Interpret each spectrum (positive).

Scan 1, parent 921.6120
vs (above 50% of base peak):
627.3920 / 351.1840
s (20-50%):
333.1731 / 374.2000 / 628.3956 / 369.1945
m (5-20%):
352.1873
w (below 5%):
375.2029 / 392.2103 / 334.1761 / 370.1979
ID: Unknown. Retention time: 407 s.

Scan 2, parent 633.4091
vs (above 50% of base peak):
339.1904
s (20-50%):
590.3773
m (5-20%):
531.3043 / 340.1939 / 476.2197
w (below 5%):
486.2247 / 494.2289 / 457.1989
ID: No annotation. Retention time: 407 s.

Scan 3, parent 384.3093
vs (above 50% of base peak):
60.0447
s (20-50%):
298.2740 [C18H36NO2+ (C4H6O2 lost)] / 130.1227 / 280.2635 [C18H34NO+]
m (5-20%):
95.0855 [C7H11+] / 74.0601 / 81.0699 [C6H9+] / 154.0499 [C7H8NO3+] / 210.1125 [C11H16NO3+] / 109.1012 [C8H13+] / 69.0700 [C5H9+] / 67.0544 [C5H7+] / 123.1168 [C9H15+] / 83.0855 [C6H11+] / 121.1012 / 97.1012 [C7H13+] / 299.2773
w (below 5%):
71.0856 [C5H11+] / 93.0699 [C7H9+] / 107.0855 [C8H11+] / 135.1168 [C10H15+] / 141.0910 [C8H13O2+] / 57.0702 [C4H9+] / 62.0603 / 55.0546 / 281.2674 / 250.2530 / 130.0499
ID: Composition C22H42NO4+; not identified further. Retention time: 410 s.

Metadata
Sample origin: Alternaria
MS platform: Q Exactive
Sample metadata: material: fungal culture extract; extract: ethyl acetate; time: 3 weeks; method: C18 reverse phase, positive ESI, Q Exactive
Study: Chemical and Genetic Fungal Diversity
